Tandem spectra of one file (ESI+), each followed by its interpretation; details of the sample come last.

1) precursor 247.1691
{187.1481, 100} <C14H19+ (loss of C2H4O2)>,{247.1692, 79} <precursor>,{81.0700, 50} <C6H9+>,{119.0855, 43} <C9H11+>,{105.0699, 35} <C8H9+>,{107.0855, 35} <C8H11+>
{95.0855, 34} <C7H11+>,{133.1011, 32} <C10H13+>,{145.1012, 31} <C11H13+>,{137.0598, 30} <C8H9O2+>,{93.0700, 29} <C7H9+>,{229.1586, 27} <C16H21O+ (loss of H2O)>
{159.1167, 26} <C12H15+ (loss of C4H8O2)>,{121.1012, 24} <C9H13+>,{147.1167, 22} <C11H15+>,{71.0494, 22} <C4H7O+>,{229.1230, 21},{201.1636, 20} <C15H21+ (loss of CH2O2)>
{163.0028, 20},{131.0855, 19} <C10H11+>,{147.0803, 18} <C10H11O+>,{91.0542, 17} <C7H7+>,{109.1013, 17} <C8H13+>,{185.1323, 14} <C14H17+ (loss of C2H6O2)>
{211.1480, 13} <C16H19+ (loss of 2 H2O)>,{67.0545, 12} <C5H7+>,{191.1070, 10} <C12H15O2+ (loss of C4H8)>,{187.1129, 10}
Result: C16H23O2+; most likely C16H22O2 as [M+H]+. No structure assigned. Estimated probability 0.81. Retention 231 s.

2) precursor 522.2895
{275.2000, 100} <C18H27O2+>,{293.2110, 62} <C18H29O3+>,{345.2072, 37} <C21H29O4+>,{346.2056, 36},{347.1478, 30},{109.1013, 28} <C8H13+>
{133.1012, 21} <C10H13+>,{81.0699, 18} <C6H9+>,{85.0285, 18} <C4H5O2+>,{119.0857, 18} <C9H11+>,{145.1010, 17} <C11H13+>,{131.0854, 17} <C10H11+>
{95.0855, 15} <C7H11+>,{121.1013, 15} <C9H13+>,{93.0698, 15} <C7H9+>,{185.1174, 15} <C10H17O3+>,{257.1901, 14} <C18H25O+>,{105.0699, 13} <C8H9+>
{139.1118, 13} <C9H15O+>,{347.2215, 13} <C21H31O4+>,{135.1168, 13} <C10H15+>,{141.0182, 13} <C6H5O4+>,{159.1173, 12} <C12H15+>,{121.0649, 11} <C8H9O+>
{107.0856, 11} <C8H11+>,{311.2204, 11} <C18H31O4+>,{85.0649, 11} <C5H9O+>,{203.1273, 10} <C10H19O4+>
Result: C24H44NO11+; most likely C24H40O11 as [M+NH4]+. No structure assigned. Estimated probability 0.97. Retention 227 s.

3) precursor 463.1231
{287.0908, 100} <C16H15O5+>,{153.0181, 34} <C7H5O4+>,{161.0596, 24} <C10H9O2+>,{171.0287, 11} <C7H7O5+>,{288.0939, 7}
Result: Composition C22H23O11+; not identified further. Estimated probability 1.00. Retention 240 s.

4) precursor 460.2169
{267.1586, 100} <C15H23O4+>,{249.1482, 85} <C15H21O3+>,{231.1379, 84} <C15H19O2+>,{121.0648, 68} <C8H9O+>,{163.1481, 65} <C12H19+>,{207.1015, 54} <C12H15O3+>
{121.1011, 50} <C9H13+>,{249.1118, 46} <C14H17O4+>,{175.1481, 43} <C13H19+>,{93.0698, 40} <C7H9+>,{203.1430, 31} <C14H19O+>,{175.0753, 30} <C11H11O2+>
{109.0646, 27} <C7H9O+>,{107.0855, 27} <C8H11+>,{213.1272, 26} <C15H17O+>,{267.1227, 25} <C14H19O5+>,{203.1070, 22} <C13H15O2+>,{95.0856, 20} <C7H11+>
{81.0700, 20} <C6H9+>,{123.0802, 20} <C8H11O+>,{283.1889, 19},{135.0803, 19} <C9H11O+>,{165.0545, 18} <C9H9O3+>,{147.1168, 17} <C11H15+>
{119.0855, 16} <C9H11+>,{149.0959, 16} <C10H13O+>,{161.0962, 14} <C11H13O+>,{161.1326, 14} <C12H17+>
Result: C21H34NO10+; most likely C21H30O10 as [M+NH4]+. No structure assigned. Estimated probability 0.99. Retention 250 s.

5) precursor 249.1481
{93.0699, 100} <C7H9+>,{121.1011, 70} <C9H13+>,{121.0647, 48} <C8H9O+>,{107.0855, 46} <C8H11+>,{135.1167, 41} <C10H15+>,{231.1403, 36}
{81.0700, 35} <C6H9+>,{119.0854, 29} <C9H11+>,{95.0855, 26} <C7H11+>,{153.1273, 25} <C10H17O+ (loss of C5H4O2)>,{105.0698, 23} <C8H9+>,{175.1481, 22} <C13H19+ (loss of C2H2O3)>
{133.1010, 20} <C10H13+>,{109.1012, 19} <C8H13+>,{163.1478, 18} <C12H19+ (loss of C3H2O3)>,{147.1168, 17} <C11H15+>,{69.0702, 16} <C5H9+>,{175.0754, 16} <C11H11O2+ (loss of C4H10O)>
{109.0647, 16} <C7H9O+>,{165.0547, 15} <C9H9O3+ (loss of C6H12)>,{203.1426, 15} <C14H19O+ (loss of CH2O2)>,{207.1013, 15} <C12H15O3+ (loss of C3H6)>,{111.0805, 14} <C7H11O+>,{135.0805, 14} <C9H11O+>
{161.1323, 13} <C12H17+ (loss of C3H4O3)>,{91.0541, 12} <C7H7+>,{95.0491, 12} <C6H7O+>,{161.0964, 11} <C11H13O+ (loss of C4H8O2)>
Result: Composition C15H21O3+; not identified further. Estimated probability 1.00. Retention 250 s.

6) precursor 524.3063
{195.1378, 100} <C12H19O2+>,{213.1484, 83} <C12H21O3+>,{331.2263, 51} <C21H31O3+>,{149.1325, 41} <C11H17+>,{277.2164, 35} <C18H29O2+>,{81.0700, 31} <C6H9+>
{135.1168, 27} <C10H15+>,{295.2293, 20} <C21H29N+•>,{159.1170, 20} <C12H15+>,{151.1117, 20} <C10H15O+>,{93.0699, 20} <C7H9+>,{67.0546, 19} <C5H7+>
{133.1011, 18} <C10H13+>,{141.0180, 17} <C6H5O4+>,{177.1276, 14} <C12H17O+>,{71.0858, 14} <C5H11+>,{95.0855, 13} <C7H11+>,{107.0855, 12} <C8H11+>
{83.0856, 12} <C6H11+>,{99.0804, 12} <C6H11O+>,{173.1172, 12} <C9H17O3+>,{313.2147, 11},{121.1010, 11} <C9H13+>,{111.0800, 10} <C7H11O+>
{163.1122, 10} <C11H15O+>,{161.1327, 9} <C12H17+>,{109.1011, 9} <C8H13+>,{125.0959, 9} <C8H13O+>
Result: Composition C24H46NO11+; not identified further. Likely class: Fatty Acyls. Estimated probability 0.98. Retention 242 s.

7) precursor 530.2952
{319.2259, 100} <C20H31O3+>,{273.2209, 69} <C19H29O+>,{301.2152, 53} <C20H29O2+>,{255.2106, 35} <C19H27+>,{121.1011, 22} <C9H13+>,{95.0853, 18} <C7H11+>
{159.1166, 16} <C12H15+>,{133.1015, 14} <C10H13+>,{109.1016, 14} <C8H13+>,{147.1168, 14} <C11H15+>,{123.1165, 13} <C9H15+>,{177.0914, 11} <C11H13O2+>
{193.1219, 11} <C12H17O2+>,{81.0698, 10} <C6H9+>,{93.0698, 10} <C7H9+>,{337.1638, 10} <C18H25O6+>,{319.1535, 9},{107.0852, 9} <C8H11+>
{149.1325, 9} <C11H17+>,{135.1166, 9} <C10H15+>,{283.2044, 9} <C20H27O+>,{119.0853, 8} <C9H11+>,{145.1006, 8} <C11H13+>,{319.1909, 8} <C19H27O4+>
{353.2300, 8},{183.0653, 8} <C9H11O4+>,{320.2301, 8},{173.1321, 7} <C13H17+>
Result: C26H44NO10+; most likely C26H40O10 as [M+NH4]+. No structure assigned. Estimated probability 0.97. Retention 249 s.

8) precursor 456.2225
{149.0962, 100} <C10H13O+>,{245.1532, 72} <C16H21O2+>,{281.1726, 32},{279.1562, 19},{245.1174, 17} <C15H17O3+>,{263.1640, 14} <C16H23O3+>
{127.0758, 11} <C7H11O2+>,{137.0962, 11} <C9H13O+>,{165.0909, 9} <C10H13O2+>,{279.1026, 8},{81.0701, 8} <C6H9+>,{199.1124, 4} <C14H15O+>
{107.0853, 4},{114.0658, 3},{166.0959, 3},{109.0650, 3},{85.0649, 3},{280.1608, 3}
{213.1240, 3}
Result: C22H34NO9+; most likely C22H30O9 as [M+NH4]+. No structure assigned. Likely class: Organooxygen compounds. Estimated probability 0.96. Retention 233 s.

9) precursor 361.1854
{255.1590, 100} <C14H23O4+>,{219.1382, 62} <C14H19O2+>,{237.1486, 51} <C14H21O3+>,{85.0285, 43} <C4H5O2+>,{201.1274, 33} <C14H17O+>,{121.0647, 29} <C8H9O+>
{301.1642, 29} <C15H25O6+ (loss of C2H4O2)>,{167.1430, 28} <C11H19O+>,{135.0804, 24} <C9H11O+>,{173.1325, 22} <C13H17+>,{343.1754, 19} <C17H27O7+ (loss of H2O)>,{183.1169, 16} <C14H15+>
{95.0855, 15} <C7H11+>,{81.0701, 14} <C6H9+>,{107.0856, 14} <C8H11+>,{325.1654, 13} <C17H25O6+ (loss of 2 H2O)>,{191.1432, 12} <C13H19O+>,{209.1534, 12} <C13H21O2+>
{121.1011, 10} <C9H13+>,{93.0700, 9} <C7H9+>,{149.1324, 8} <C11H17+>,{97.0647, 7} <C6H9O+>,{163.1485, 7} <C12H19+>,{181.1587, 7} <C12H21O+>
{69.0703, 7} <C5H9+>,{79.0544, 7} <C6H7+>,{83.0857, 6} <C6H11+>,{159.1174, 6} <C12H15+>
Result: Composition C17H29O8+; not identified further. Estimated probability 0.94. Retention 236 s.

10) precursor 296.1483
{93.0698, 100} <C7H9+>,{79.0544, 82} <C6H7+>,{55.0547, 41} <C4H7+>,{121.1011, 39} <C9H13+>,{130.0498, 37} <C5H8NO3+>,{131.0854, 26} <C10H11+>
{149.0961, 23} <C10H13O+>,{84.0444, 22} <C4H6NO+>,{148.0603, 21} <C5H10NO4+>,{91.0542, 14} <C7H7+>,{102.0549, 13} <C4H8NO2+>,{105.0698, 10} <C8H9+>
{107.0855, 9} <C8H11+>,{95.0491, 6} <C6H7O+>,{107.0490, 6} <C7H7O+>,{296.1480, 5} <precursor>,{67.0545, 5} <C5H7+>,{55.0183, 4} <C3H3O+>
{71.0494, 4},{69.0337, 4}
Result: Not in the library, but it fragments like FA 10:3 amide of glutamine offset by +0.9840 = +O -HN. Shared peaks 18, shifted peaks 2. Formula C15H21NO5, [M+H]+. Treat the relationship as a lead only. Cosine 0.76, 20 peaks. Retention 248 s.

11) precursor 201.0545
{201.0546, 100} <precursor>,{115.0543, 54} <C9H7+ (loss of C3H2O3)>,{143.0493, 45} <C10H7O+ (loss of C2H2O2)>,{171.0442, 30} <C11H7O2+ (loss of CH2O)>,{145.1013, 19},{132.9695, 18}
{173.0600, 12} <C11H9O2+ (loss of CO)>,{150.9801, 11},{159.1170, 11},{131.0856, 11},{159.0443, 9} <C10H7O2+ (loss of C2H2O)>,{105.0700, 7}
{178.9750, 7},{107.0854, 7},{93.0699, 6},{160.9642, 6},{135.0077, 5},{116.9746, 5}
{119.0856, 5},{117.0700, 5} <C9H9+ (loss of C3O3)>,{173.1328, 4},{114.1279, 4},{95.0856, 4},{116.9972, 4}
{81.0700, 3},{161.0598, 3},{109.1011, 3},{134.9850, 3}
Result: Composition C12H9O3+; not identified further. Estimated probability 1.00. Retention 237 s.
Candidates, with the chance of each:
Piperic Acid, O=C(O)C=CC=Cc1ccc2c(c1)OCO2 as [M+H-H2O]+: 0.30
4-(1,3-benzodioxol-5-ylmethylidene)cyclobut-2-en-1-one, O=C1C=CC1=Cc1ccc2c(c1)OCO2 as [M+H]+: 0.06
none of these: 0.64

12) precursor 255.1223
{195.1015, 100} <C11H15O3+ (loss of C2H4O2)>,{135.0804, 25} <C9H11O+>,{85.0285, 11} <C4H5O2+>,{177.0911, 10} <C11H13O2+ (loss of C2H6O3)>,{237.1120, 8} <C13H17O4+ (loss of H2O)>,{191.1066, 7} <C12H15O2+ (loss of CH2O2 + H2O)>
{196.1045, 5},{149.0960, 4} <C10H13O+>,{131.0854, 4} <C10H11+>,{95.0856, 4} <C7H11+>,{93.0697, 4},{81.0700, 3}
{162.1123, 3},{107.0855, 3},{121.1011, 3}
Result: C13H19O5+; most likely C13H18O5 as [M+H]+. No structure assigned. Estimated probability 0.94. Retention 244 s.
Candidates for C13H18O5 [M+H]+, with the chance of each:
3,4-dimethyl-5-carboxyethyl-2-furanbutanoic acid, Cc1c(CCCC(=O)O)oc(CCC(=O)O)c1C: 0.35
4-methyl-5-carboxyethyl-2-furanpentanoic acid, Cc1cc(CCCCC(=O)O)oc1CCC(=O)O: 0.10
none of these: 0.55

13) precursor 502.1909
{149.0233, 100} <C8H5O3+>,{143.1066, 52} <C8H15O2+>,{167.0339, 49} <C8H7O4+>,{83.0857, 21} <C6H11+>,{125.0962, 17} <C8H13O+>,{97.1011, 16} <C7H13+>
{161.1173, 11} <C8H17O3+>,{163.0389, 11} <C9H7O3+>,{69.0702, 10} <C5H9+>,{81.0702, 9} <C6H9+>,{143.1431, 7} <C9H19O+>,{273.2213, 7} <C19H29O+>
{95.0853, 6} <C7H11+>,{141.0181, 5} <C6H5O4+>,{255.2106, 5} <C19H27+>,{135.1171, 5} <C10H15+>,{107.0854, 5} <C8H11+>,{125.1323, 5} <C9H17+>
{447.3474, 5},{202.1225, 5} <C13H16NO+>,{150.0270, 5},{109.1012, 4} <C8H13+>,{147.1167, 4} <C11H15+>,{93.0698, 4} <C7H9+>
{61.0401, 4},{55.0547, 4} <C4H7+>,{121.1012, 4},{327.1917, 4}
Result: C22H32NO12+; most likely C22H28O12 as [M+NH4]+. No structure assigned. Likely class: Organooxygen compounds. Estimated probability 0.92. Retention 242 s.

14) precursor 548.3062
{301.2155, 100} <C20H29O2+>,{81.0700, 58} <C6H9+>,{115.0754, 54} <C6H11O2+>,{95.0855, 53} <C7H11+>,{159.1169, 52} <C12H15+>,{107.0855, 45} <C8H11+>
{133.1012, 40} <C10H13+>,{187.1481, 35} <C14H19+>,{119.0856, 33} <C9H11+>,{93.0699, 33} <C7H9+>,{71.0494, 32} <C4H7O+>,{121.1012, 32} <C9H13+>
{319.2266, 31} <C20H31O3+>,{135.1168, 30} <C10H15+>,{145.1012, 29} <C11H13+>,{219.1381, 28} <C14H19O2+>,{283.2054, 27} <C20H27O+>,{337.2371, 27} <C20H33O4+>
{147.1169, 25} <C11H15+>,{173.1325, 24} <C13H17+>,{105.0699, 24} <C8H9+>,{163.1118, 22} <C11H15O+>,{109.1012, 21} <C8H13+>,{161.1326, 21} <C12H17+>
{149.1325, 19} <C11H17+>,{207.1381, 18} <C13H19O2+>,{289.2160, 18} <C19H29O2+>,{131.0855, 17} <C10H11+>
Result: C26H46NO11+; most likely C26H42O11 as [M+NH4]+. No structure assigned. Estimated probability 0.98. Retention 230 s.

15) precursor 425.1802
{93.0699, 100} <C7H9+>,{121.1011, 93} <C9H13+>,{121.0648, 78} <C8H9O+>,{231.1375, 65} <C15H19O2+>,{163.1482, 63} <C12H19+>,{175.1478, 54} <C13H19+>
{119.0856, 49} <C9H11+>,{175.0756, 44} <C11H11O2+>,{109.0649, 43} <C7H9O+>,{107.0856, 42} <C8H11+>,{95.0854, 40} <C7H11+>,{81.0700, 37} <C6H9+>
{203.1430, 35} <C14H19O+>,{135.0802, 34} <C9H11O+>,{59.0495, 31} <C3H7O+>,{213.1271, 27} <C15H17O+>,{114.0662, 27},{147.1174, 27} <C11H15+>
{123.0802, 23} <C8H11O+>,{187.1146, 23},{201.1121, 22} <C10H17O4+>,{267.1584, 22} <C15H23O4+>,{109.1010, 20} <C8H13+>,{149.0597, 20} <C9H9O2+>
{149.0960, 19} <C10H13O+>,{135.1167, 18} <C10H15+>,{99.0802, 17} <C6H11O+>,{105.0697, 17} <C8H9+>
Result: Best ion formula, uncertain: C21H29O9+. Estimated probability 0.89. Retention 251 s.

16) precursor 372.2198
{126.0219, 100} <C2H8NO3S+>,{95.0855, 49} <C7H11+>,{81.0700, 42} <C6H9+>,{372.2201, 22} <precursor>,{109.1011, 21} <C8H13+>,{121.1012, 17} <C9H13+>
{123.1166, 16} <C9H15+>,{107.0856, 16} <C8H11+>,{159.1171, 14} <C12H15+>,{133.1010, 13} <C10H13+>,{135.1168, 12} <C10H15+>,{69.0702, 12} <C5H9+>
{247.2054, 11} <C17H27O+>,{85.0285, 11},{93.0702, 11} <C7H9+>,{119.0854, 11} <C9H11+>,{149.1322, 11} <C11H17+>,{222.0796, 11}
{177.1275, 10} <C12H17O+>,{179.1068, 10},{229.1950, 10} <C17H25+>,{147.1170, 10} <C11H15+>,{173.1329, 9} <C13H17+>,{205.1950, 9} <C15H25+>
{145.1011, 9} <C11H13+>,{355.2636, 9},{67.0545, 9} <C5H7+>,{83.0857, 8} <C6H11+>
Result: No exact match. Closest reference: FA 18:3 amide of taurine ([M+H]+ 386.2360), shifted by -14.0157 (-CH2). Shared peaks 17, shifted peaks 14. Ion C19H34NO4S+, neutral C19H33NO4S. The scaffold is a hypothesis. Retention 243 s.

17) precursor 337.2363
{81.0701, 100} <C6H9+>,{107.0855, 89} <C8H11+>,{95.0855, 71} <C7H11+>,{159.1170, 58} <C12H15+>,{93.0699, 56} <C7H9+>,{133.1012, 53} <C10H13+>
{119.0856, 51} <C9H11+>,{301.2158, 50} <C20H29O2+ (loss of 2 H2O)>,{121.1013, 46} <C9H13+>,{135.1170, 44} <C10H15+>,{105.0699, 42} <C8H9+>,{71.0494, 38} <C4H7O+>
{145.1012, 36} <C11H13+>,{147.1168, 36} <C11H15+>,{115.0755, 34} <C6H11O2+>,{163.1120, 33} <C11H15O+>,{219.1384, 31} <C14H19O2+>,{109.1012, 30} <C8H13+>
{187.1482, 29} <C14H19+>,{173.1327, 28} <C13H17+>,{123.0804, 26} <C8H11O+>,{69.0703, 22} <C5H9+>,{131.0857, 21} <C10H11+>,{191.1435, 21} <C13H19O+>
{109.0649, 20} <C7H9O+>,{161.1328, 20} <C12H17+>,{227.1789, 19} <C17H23+>,{149.1329, 19} <C11H17+>
Result: Composition C20H33O4+; not identified further. Estimated probability 1.00. Co-elutes with scan 14, which gives this ion as a fragment: possibly formed in the source. Retention 230 s.

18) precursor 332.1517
{122.0269, 100} <C3H8NO2S+>,{164.0375, 54} <C5H10NO3S+>,{123.1167, 41} <C9H15+>,{169.1222, 24} <C10H17O2+>,{81.0700, 23} <C6H9+>,{151.1117, 16} <C10H15O+>
{130.0499, 14} <C5H8NO3+>,{118.0320, 13} <C4H8NOS+>,{146.0270, 12} <C5H8NO2S+>,{109.1012, 11} <C8H13+>,{133.1011, 11} <C10H13+>,{76.0217, 11} <C2H6NS+>
{67.0545, 9} <C5H7+>,{95.0491, 7} <C6H7O+>,{149.0597, 6},{69.0702, 6} <C5H9+>,{107.0854, 5},{93.0697, 5} <C7H9+>
{95.0855, 4} <C7H11+>,{105.0697, 4} <C8H9+>,{162.0218, 4},{84.0444, 4} <C4H6NO+>,{85.0285, 3} <C4H5O2+>
Result: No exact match. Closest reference: 2-hydroxy-3-(10-methyl-2,7-dioxooxecan-5-yl)sulfanylpropanoic acid, CC1CCC(=O)CC(SCC(O)C(=O)O)CCC(=O)O1 ([M+CH3CN+H]+ 346.1319), shifted by -13.9793 (+H2 -O). (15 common, 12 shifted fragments) Formula C13H22O5S, [M+CH3CN+H]+. Treat the relationship as a lead only. Retention 249 s.

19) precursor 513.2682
{301.2157, 100} <C20H29O2+>,{95.0857, 85} <C7H11+>,{159.1171, 85} <C12H15+>,{81.0701, 83} <C6H9+>,{115.0755, 71} <C6H11O2+>,{107.0856, 68} <C8H11+>
{133.1011, 58} <C10H13+>,{119.0857, 57} <C9H11+>,{145.1012, 55} <C11H13+>,{93.0700, 51} <C7H9+>,{135.1169, 47} <C10H15+>,{121.1012, 47} <C9H13+>
{187.1484, 45} <C14H19+>,{71.0495, 45} <C4H7O+>,{161.1326, 44} <C12H17+>,{147.1168, 43} <C11H15+>,{105.0699, 42} <C8H9+>,{219.1390, 39}
{109.1013, 38} <C8H13+>,{173.1324, 36} <C13H17+>,{69.0702, 34} <C5H9+>,{131.0855, 30} <C10H11+>,{283.2052, 29} <C20H27O+>,{319.2270, 27} <C20H31O3+>
{227.1799, 26} <C17H23+>,{163.1119, 22} <C11H15O+>,{149.0963, 22} <C10H13O+>,{255.2111, 22} <C19H27+>
Result: Composition C26H41O10+; not identified further. Estimated probability 0.99. Retention 231 s.

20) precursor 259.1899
{113.0959, 100} <C7H13O+>,{85.1012, 100} <C6H13+>,{139.1117, 99} <C9H15O+>,{99.0804, 90} <C6H11O+>,{71.0858, 88} <C5H11+>,{121.1012, 80} <C9H13+>
{95.0855, 80} <C7H11+>,{223.1694, 79} <C14H23O2+ (loss of 2 H2O)>,{93.0698, 76} <C7H9+>,{181.1223, 74} <C11H17O2+ (loss of C3H10O2)>,{81.0699, 72} <C6H9+>,{205.1582, 64} <C14H21O+ (loss of 3 H2O)>
{135.1167, 64} <C10H15+>,{67.0546, 59} <C5H7+>,{107.0855, 58} <C8H11+>,{163.1481, 42} <C12H19+ (loss of C2H8O4)>,{109.1011, 41} <C8H13+>,{187.1483, 38} <C14H19+ (loss of H8O4)>
{135.0802, 36} <C9H11O+>,{177.1642, 29} <C13H21+ (loss of CH6O4)>,{145.1008, 29} <C11H13+>,{131.0852, 28} <C10H11+>,{79.0543, 28} <C6H7+>,{163.1111, 26} <C11H15O+ (loss of C3H12O3)>
{149.0961, 24},{121.0647, 22} <C8H9O+>,{205.1226, 20},{153.0907, 20}
Result: Ion C14H27O4+; neutral C14H26O4, RDBE 2; structure open. Retention 226 s.

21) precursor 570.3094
{510.2875, 100} <C27H44NO6S+ (loss of C2H4O2)>,{412.3211, 94} <C27H42NO2+>,{570.3102, 73} <precursor>,{161.1324, 56} <C12H17+>,{255.2108, 51} <C19H27+>,{353.1777, 49} <C19H29O4S+>
{430.3307, 40} <C27H44NO3+>,{394.3100, 28} <C27H40NO+>,{70.0654, 26} <C4H8N+>,{492.2798, 23},{463.2513, 22} <C26H39O5S+>,{365.2848, 20} <C26H37O+>
{61.0401, 19},{121.0643, 15} <C8H9O+>,{161.0964, 12} <C11H13O+>,{135.1166, 11} <C10H15+>,{147.1170, 11} <C11H15+>,{165.0909, 11} <C10H13O2+>
{107.0855, 11} <C8H11+>,{273.2222, 10} <C19H29O+>,{511.2879, 9},{293.1405, 9},{110.0604, 9} <C6H8NO+>,{109.1014, 9} <C8H13+>
{100.0761, 8} <C5H10NO+>,{159.1167, 8} <C12H15+>,{413.3240, 8},{149.1328, 8} <C11H17+>
Result: C29H48NO8S+; most likely C29H47NO8S as [M+H]+. No structure assigned. Likely class: Steroids and steroid derivatives. Estimated probability 0.92. Retention 238 s.

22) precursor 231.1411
{135.1167, 100} <C10H15+ (loss of C2H8O2S)>,{69.0702, 85} <C5H9+>,{153.1274, 64} <C10H17O+ (loss of C2H6OS)>,{61.0110, 46} <C2H5S+>,{107.0855, 40} <C8H11+>,{97.0648, 38} <C6H9O+>
{93.0699, 31} <C7H9+>,{95.0855, 29} <C7H11+>,{81.0700, 23} <C6H9+>,{83.0856, 18} <C6H11+>,{111.1168, 16} <C8H15+>,{109.1012, 16} <C8H13+>
{79.0543, 13} <C6H7+>,{111.0804, 12} <C7H11O+>,{171.1379, 11} <C10H19O2+ (loss of C2H4S)>,{55.0547, 9} <C4H7+>,{67.0545, 9} <C5H7+>,{57.0703, 9} <C4H9+>
{71.0494, 8} <C4H7O+>,{143.0888, 8} <C8H15S+ (loss of C4H8O2)>,{73.0286, 7} <C3H5O2+>,{231.1412, 7} <precursor>,{57.0339, 7} <C3H5O+>,{83.0492, 6} <C5H7O+>
{136.1201, 5},{115.0753, 4} <C6H11O2+>,{154.1307, 4},{87.0263, 3}
Result: Composition C12H23O2S+; not identified further. Estimated probability 0.99. Retention 245 s.

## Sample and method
Organism: Homo sapiens
Mass spectrometer: Q Exactive
This injection: material: urine; method: C18 RP-UHPLC, positive mode, Q Exactive
Dataset: IIN - Seed Urine Data
